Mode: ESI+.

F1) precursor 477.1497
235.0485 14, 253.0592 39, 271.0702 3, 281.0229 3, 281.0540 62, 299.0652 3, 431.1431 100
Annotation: Formula only (level 4): C22H24N2O10, [M+H]+. RT = 115 s.
Assigned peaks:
235.0485: C11H9NO5+•
253.0592: C11H11NO6+•
281.0540: C12H11NO7+•
431.1431: C21H23N2O8+

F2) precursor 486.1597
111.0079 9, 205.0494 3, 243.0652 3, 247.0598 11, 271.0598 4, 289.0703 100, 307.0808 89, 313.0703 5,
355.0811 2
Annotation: Ion C21H28NO12+, likely [M+NH4]+ of C21H24O12; structure open. Estimated probability 0.99. RT = 115 s.
Assigned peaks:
111.0079: C5H3O3+
247.0598: C13H11O5+
289.0703: C15H13O6+
307.0808: C15H15O7+
Possible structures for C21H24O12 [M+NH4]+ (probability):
O=C(O)CCc1cc(O)c(O)cc1-c1c(O)cc(O)cc1OC1OC(CO)C(O)C(O)C1O: 0.17
other: 0.83

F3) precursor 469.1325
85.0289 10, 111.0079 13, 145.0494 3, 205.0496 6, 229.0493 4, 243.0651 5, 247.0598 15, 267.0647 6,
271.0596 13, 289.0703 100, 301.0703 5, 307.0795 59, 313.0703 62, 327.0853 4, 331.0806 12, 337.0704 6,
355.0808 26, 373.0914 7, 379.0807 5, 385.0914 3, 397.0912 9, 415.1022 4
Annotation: Ion C21H25O12+, likely [M+H]+ of C21H24O12; structure open. Estimated probability 0.99. RT = 116 s.
Assigned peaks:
85.0289: C4H5O2+
111.0079: C5H3O3+
205.0496: C11H9O4+
229.0493: C13H9O4+
243.0651: C14H11O4+
247.0598: C13H11O5+
271.0596: C15H11O5+
289.0703: C15H13O6+
301.0703: C16H13O6+
331.0806: C17H15O7+
337.0704: C19H13O6+
355.0808: C19H15O7+
373.0914: C19H17O8+
379.0807: C21H15O7+
397.0912: C21H17O8+
415.1022: C21H19O9+

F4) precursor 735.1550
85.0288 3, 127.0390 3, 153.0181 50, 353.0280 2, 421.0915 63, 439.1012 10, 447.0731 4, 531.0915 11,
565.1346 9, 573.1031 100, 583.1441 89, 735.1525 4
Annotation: Ion C36H31O17+, likely [M+H]+ of C36H30O17; structure open. Likely class: Flavonoids. Estimated probability 0.90. RT = 116 s.
Assigned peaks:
153.0181: C7H5O4+
421.0915: C23H17O8+
439.1012: C23H19O9+
447.0731: C24H15O9+
531.0915: C28H19O11+
565.1346: C29H25O12+
573.1031: C30H21O12+
583.1441: C29H27O13+
735.1525: precursor

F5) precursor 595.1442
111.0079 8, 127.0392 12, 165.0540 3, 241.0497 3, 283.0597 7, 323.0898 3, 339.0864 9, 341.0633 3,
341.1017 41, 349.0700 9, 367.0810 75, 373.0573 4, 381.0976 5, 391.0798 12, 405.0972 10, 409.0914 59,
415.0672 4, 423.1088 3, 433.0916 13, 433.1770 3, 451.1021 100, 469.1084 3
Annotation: The ion is C30H27O13+. Estimated probability 0.95. RT = 116 s.
Assigned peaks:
111.0079: C5H3O3+
127.0392: C6H7O3+
283.0597: C16H11O5+
339.0864: C19H15O6+
341.1017: C19H17O6+
349.0700: C20H13O6+
367.0810: C20H15O7+
381.0976: C21H17O7+
391.0798: C22H15O7+
405.0972: C23H17O7+
409.0914: C22H17O8+
433.0916: C24H17O8+
451.1021: C24H19O9+

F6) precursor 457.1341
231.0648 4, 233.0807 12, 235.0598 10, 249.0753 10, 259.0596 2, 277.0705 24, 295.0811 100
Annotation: The ion is C20H25O12+. Estimated probability 1.00. RT = 123 s.
Assigned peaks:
231.0648: C13H11O4+
233.0807: C13H13O4+
235.0598: C12H11O5+
249.0753: C13H13O5+
277.0705: C14H13O6+
295.0811: C14H15O7+

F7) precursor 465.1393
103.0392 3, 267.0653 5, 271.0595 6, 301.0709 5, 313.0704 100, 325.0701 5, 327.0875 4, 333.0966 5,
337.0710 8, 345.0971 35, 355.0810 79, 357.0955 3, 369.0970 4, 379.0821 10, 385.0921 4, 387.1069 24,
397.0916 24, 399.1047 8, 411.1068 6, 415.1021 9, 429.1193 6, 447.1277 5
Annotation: The ion is C22H25O11+. Estimated probability 0.99. RT = 123 s.
Assigned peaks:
267.0653: C16H11O4+
271.0595: C15H11O5+
301.0709: C16H13O6+
313.0704: C17H13O6+
327.0875: C18H15O6+
333.0966: C17H17O7+
337.0710: C19H13O6+
345.0971: C18H17O7+
355.0810: C19H15O7+
379.0821: C21H15O7+
387.1069: C20H19O8+
397.0916: C21H17O8+
411.1068: C22H19O8+
415.1021: C21H19O9+
429.1193: C22H21O9+
447.1277: C22H23O10+

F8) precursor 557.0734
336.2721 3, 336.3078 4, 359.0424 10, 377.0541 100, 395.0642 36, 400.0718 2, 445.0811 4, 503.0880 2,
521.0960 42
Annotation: Not annotated. RT = 123 s

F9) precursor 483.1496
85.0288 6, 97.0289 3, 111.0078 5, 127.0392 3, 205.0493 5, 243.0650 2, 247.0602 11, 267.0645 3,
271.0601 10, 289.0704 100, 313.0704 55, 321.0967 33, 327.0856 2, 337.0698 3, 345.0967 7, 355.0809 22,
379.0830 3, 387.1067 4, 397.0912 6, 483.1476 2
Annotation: Ion C22H27O12+, likely [M+H]+ of C22H26O12; structure open. Estimated probability 0.96. RT = 124 s.
Assigned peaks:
85.0288: C4H5O2+
111.0078: C5H3O3+
205.0493: C11H9O4+
247.0602: C13H11O5+
271.0601: C15H11O5+
289.0704: C15H13O6+
321.0967: C16H17O7+
345.0967: C18H17O7+
355.0809: C19H15O7+
387.1067: C20H19O8+
397.0912: C21H17O8+
483.1476: precursor

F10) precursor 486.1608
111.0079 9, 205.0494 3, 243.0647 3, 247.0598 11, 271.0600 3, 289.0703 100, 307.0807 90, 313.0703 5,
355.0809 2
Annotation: Ion C21H28NO12+, likely [M+NH4]+ of C21H24O12; structure open. Estimated probability 0.99. RT = 141 s.
Assigned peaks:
111.0079: C5H3O3+
247.0598: C13H11O5+
289.0703: C15H13O6+
307.0807: C15H15O7+
Possible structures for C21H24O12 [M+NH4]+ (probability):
O=C(O)CCc1cc(O)c(O)cc1-c1c(O)cc(O)cc1OC1OC(CO)C(O)C(O)C1O: 0.17
other: 0.83

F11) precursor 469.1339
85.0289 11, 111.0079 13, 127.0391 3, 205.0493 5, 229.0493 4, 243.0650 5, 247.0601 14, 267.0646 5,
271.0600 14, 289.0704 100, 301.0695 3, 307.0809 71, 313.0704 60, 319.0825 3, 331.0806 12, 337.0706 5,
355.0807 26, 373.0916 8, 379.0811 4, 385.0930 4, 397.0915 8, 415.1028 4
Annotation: Ion C21H25O12+, likely [M+H]+ of C21H24O12; structure open. Estimated probability 0.99. RT = 142 s.
Assigned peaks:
85.0289: C4H5O2+
111.0079: C5H3O3+
205.0493: C11H9O4+
229.0493: C13H9O4+
243.0650: C14H11O4+
247.0601: C13H11O5+
271.0600: C15H11O5+
289.0704: C15H13O6+
307.0809: C15H15O7+
331.0806: C17H15O7+
337.0706: C19H13O6+
355.0807: C19H15O7+
373.0916: C19H17O8+
379.0811: C21H15O7+
397.0915: C21H17O8+

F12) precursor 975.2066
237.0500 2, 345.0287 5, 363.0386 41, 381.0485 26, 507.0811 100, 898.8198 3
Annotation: No annotation. RT = 143 s

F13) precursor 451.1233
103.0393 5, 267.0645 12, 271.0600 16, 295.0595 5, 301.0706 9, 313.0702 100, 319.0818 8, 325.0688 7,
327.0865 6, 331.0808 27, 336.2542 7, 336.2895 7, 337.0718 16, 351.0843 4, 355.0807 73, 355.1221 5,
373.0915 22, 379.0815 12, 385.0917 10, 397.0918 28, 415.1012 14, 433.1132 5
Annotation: Ion C21H23O11+, likely [M+H]+ of C21H22O11; structure open. Estimated probability 0.93. RT = 143 s.
Assigned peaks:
103.0393: C4H7O3+
267.0645: C16H11O4+
271.0600: C15H11O5+
301.0706: C16H13O6+
313.0702: C17H13O6+
319.0818: C16H15O7+
327.0865: C18H15O6+
331.0808: C17H15O7+
337.0718: C19H13O6+
355.0807: C19H15O7+
373.0915: C19H17O8+
379.0815: C21H15O7+
385.0917: C20H17O8+
397.0918: C21H17O8+
415.1012: C21H19O9+
433.1132: C21H21O10+

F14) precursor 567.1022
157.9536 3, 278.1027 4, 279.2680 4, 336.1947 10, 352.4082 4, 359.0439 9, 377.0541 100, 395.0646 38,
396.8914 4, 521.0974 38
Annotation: Unassigned. RT = 149 s

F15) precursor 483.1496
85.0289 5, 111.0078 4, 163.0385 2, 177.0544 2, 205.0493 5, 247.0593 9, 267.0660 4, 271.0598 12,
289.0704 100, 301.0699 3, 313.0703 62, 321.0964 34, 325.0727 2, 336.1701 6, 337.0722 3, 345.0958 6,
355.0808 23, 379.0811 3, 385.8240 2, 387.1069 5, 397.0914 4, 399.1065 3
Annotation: Ion C22H27O12+, likely [M+H]+ of C22H26O12; structure open. Estimated probability 0.95. RT = 164 s.
Assigned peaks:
85.0289: C4H5O2+
111.0078: C5H3O3+
205.0493: C11H9O4+
247.0593: C13H11O5+
271.0598: C15H11O5+
289.0704: C15H13O6+
321.0964: C16H17O7+
345.0958: C18H17O7+
355.0808: C19H15O7+
387.1069: C20H19O8+
397.0914: C21H17O8+

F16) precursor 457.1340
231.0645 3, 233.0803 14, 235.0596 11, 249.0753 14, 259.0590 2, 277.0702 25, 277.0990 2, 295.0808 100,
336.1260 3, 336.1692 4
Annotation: Ion C20H25O12+, likely [M+H]+ of C20H24O12; structure open. Estimated probability 0.96. RT = 178 s.
Assigned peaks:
233.0803: C13H13O4+
235.0596: C12H11O5+
249.0753: C13H13O5+
277.0702: C14H13O6+
295.0808: C14H15O7+

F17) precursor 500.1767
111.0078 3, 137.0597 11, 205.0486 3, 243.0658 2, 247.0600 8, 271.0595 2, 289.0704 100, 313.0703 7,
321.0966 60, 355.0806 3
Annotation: Ion C22H30NO12+, likely [M+NH4]+ of C22H26O12; structure open. Estimated probability 0.98. RT = 180 s.
Assigned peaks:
137.0597: C8H9O2+
247.0600: C13H11O5+
289.0704: C15H13O6+
321.0966: C16H17O7+

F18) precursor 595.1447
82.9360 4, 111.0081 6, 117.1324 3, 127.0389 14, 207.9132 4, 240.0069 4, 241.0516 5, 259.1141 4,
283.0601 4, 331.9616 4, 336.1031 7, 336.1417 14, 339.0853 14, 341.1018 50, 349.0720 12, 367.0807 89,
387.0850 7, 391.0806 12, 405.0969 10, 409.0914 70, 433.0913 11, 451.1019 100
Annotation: The ion is C30H27O13+. Estimated probability 0.95. RT = 197 s.
Assigned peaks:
111.0081: C5H3O3+
127.0389: C6H7O3+
283.0601: C16H11O5+
339.0853: C19H15O6+
341.1018: C19H17O6+
349.0720: C20H13O6+
367.0807: C20H15O7+
387.0850: C23H15O6+
391.0806: C22H15O7+
405.0969: C23H17O7+
409.0914: C22H17O8+
433.0913: C24H17O8+
451.1019: C24H19O9+

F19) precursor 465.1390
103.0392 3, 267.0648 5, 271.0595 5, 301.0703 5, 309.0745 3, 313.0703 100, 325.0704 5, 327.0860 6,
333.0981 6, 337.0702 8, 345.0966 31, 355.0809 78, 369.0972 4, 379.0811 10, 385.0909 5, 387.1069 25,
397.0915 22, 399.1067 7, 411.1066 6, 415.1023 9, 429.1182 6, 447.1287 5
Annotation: The ion is C22H25O11+. Estimated probability 0.99. RT = 202 s.
Assigned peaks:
267.0648: C16H11O4+
271.0595: C15H11O5+
301.0703: C16H13O6+
313.0703: C17H13O6+
327.0860: C18H15O6+
333.0981: C17H17O7+
337.0702: C19H13O6+
345.0966: C18H17O7+
355.0809: C19H15O7+
369.0972: C20H17O7+
379.0811: C21H15O7+
385.0909: C20H17O8+
387.1069: C20H19O8+
397.0915: C21H17O8+
399.1067: C21H19O8+
411.1066: C22H19O8+
415.1023: C21H19O9+
429.1182: C22H21O9+
447.1287: C22H23O10+

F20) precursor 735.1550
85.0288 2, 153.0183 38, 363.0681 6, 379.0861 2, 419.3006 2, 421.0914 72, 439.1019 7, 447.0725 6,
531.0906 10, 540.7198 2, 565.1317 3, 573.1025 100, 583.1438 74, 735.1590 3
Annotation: Ion C36H31O17+, likely [M+H]+ of C36H30O17; structure open. Likely class: Flavonoids. Estimated probability 0.90. RT = 212 s.
Assigned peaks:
153.0183: C7H5O4+
421.0914: C23H17O8+
439.1019: C23H19O9+
447.0725: C24H15O9+
531.0906: C28H19O11+
573.1025: C30H21O12+
583.1438: C29H27O13+
735.1590: precursor

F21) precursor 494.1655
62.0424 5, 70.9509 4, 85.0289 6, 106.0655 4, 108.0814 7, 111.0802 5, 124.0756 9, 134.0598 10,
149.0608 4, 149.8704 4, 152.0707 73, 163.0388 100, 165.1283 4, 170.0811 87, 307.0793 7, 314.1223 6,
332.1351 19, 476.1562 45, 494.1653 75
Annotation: The ion is C23H28NO11+. Estimated probability 0.96. RT = 216 s.
Assigned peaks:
85.0289: C4H5O2+
106.0655: C7H8N+
108.0814: C7H10N+
111.0802: C7H11O+
124.0756: C7H10NO+
134.0598: C8H8NO+
149.0608: C9H9O2+
152.0707: C8H10NO2+
163.0388: C9H7O3+
165.1283: C11H17O+
170.0811: C8H12NO3+
314.1223: C14H20NO7+
332.1351: C14H22NO8+
476.1562: C23H26NO10+
494.1653: precursor

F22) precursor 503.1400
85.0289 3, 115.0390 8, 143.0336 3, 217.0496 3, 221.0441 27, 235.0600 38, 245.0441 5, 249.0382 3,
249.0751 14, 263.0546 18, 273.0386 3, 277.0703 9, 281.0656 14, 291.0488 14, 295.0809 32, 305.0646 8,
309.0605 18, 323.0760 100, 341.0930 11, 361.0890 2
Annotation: The ion is C21H27O14+. Estimated probability 0.96. RT = 217 s.
Assigned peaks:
115.0390: C5H7O3+
221.0441: C11H9O5+
235.0600: C12H11O5+
245.0441: C13H9O5+
249.0751: C13H13O5+
263.0546: C13H11O6+
277.0703: C14H13O6+
281.0656: C13H13O7+
291.0488: C14H11O7+
295.0809: C14H15O7+
305.0646: C15H13O7+
309.0605: C14H13O8+
323.0760: C15H15O8+

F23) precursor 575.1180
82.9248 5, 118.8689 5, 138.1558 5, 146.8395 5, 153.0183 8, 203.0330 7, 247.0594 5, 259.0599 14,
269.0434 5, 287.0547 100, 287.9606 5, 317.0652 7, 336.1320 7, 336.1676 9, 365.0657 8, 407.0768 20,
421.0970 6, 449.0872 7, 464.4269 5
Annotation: The ion is C30H23O12+. Estimated probability 0.97. RT = 221 s.
Assigned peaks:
153.0183: C7H5O4+
247.0594: C13H11O5+
259.0599: C14H11O5+
269.0434: C15H9O5+
287.0547: C15H11O6+
317.0652: C16H13O7+
365.0657: C20H13O7+
407.0768: C22H15O8+
449.0872: C24H17O9+

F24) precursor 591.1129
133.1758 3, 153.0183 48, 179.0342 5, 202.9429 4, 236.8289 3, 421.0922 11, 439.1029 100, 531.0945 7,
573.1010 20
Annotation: Ion C30H23O13+, likely [M+H]+ of C30H22O13; structure open. Likely class: Flavonoids. Estimated probability 0.94. RT = 224 s.
Assigned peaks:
153.0183: C7H5O4+
179.0342: C9H7O4+
421.0922: C23H17O8+
439.1029: C23H19O9+
531.0945: C28H19O11+
573.1010: C30H21O12+
Possible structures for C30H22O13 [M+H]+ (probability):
O=C1CC(c2ccc(O)c(O)c2-c2c(C3CC(=O)c4c(O)cc(O)cc4O3)cc(O)c(O)c2O)Oc2cc(O)cc(O)c21 (in silico): 0.10
other: 0.90

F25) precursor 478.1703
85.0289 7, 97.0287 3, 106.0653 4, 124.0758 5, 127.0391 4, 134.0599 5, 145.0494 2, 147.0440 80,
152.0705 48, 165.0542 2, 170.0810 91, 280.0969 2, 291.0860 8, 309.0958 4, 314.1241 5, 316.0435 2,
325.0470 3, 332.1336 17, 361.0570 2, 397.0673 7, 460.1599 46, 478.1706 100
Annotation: The ion is C23H28NO10+. Estimated probability 1.00. RT = 233 s.
Assigned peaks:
85.0289: C4H5O2+
106.0653: C7H8N+
124.0758: C7H10NO+
134.0599: C8H8NO+
147.0440: C9H7O2+
152.0705: C8H10NO2+
170.0810: C8H12NO3+
291.0860: C15H15O6+
309.0958: C15H17O7+
314.1241: C14H20NO7+
332.1336: C14H22NO8+
460.1599: C23H26NO9+
478.1706: precursor

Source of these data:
Organism: Malus domestica
MS platform: Orbitrap Fusion
Setting: botanical garden, adult live plants
Material: stem
Data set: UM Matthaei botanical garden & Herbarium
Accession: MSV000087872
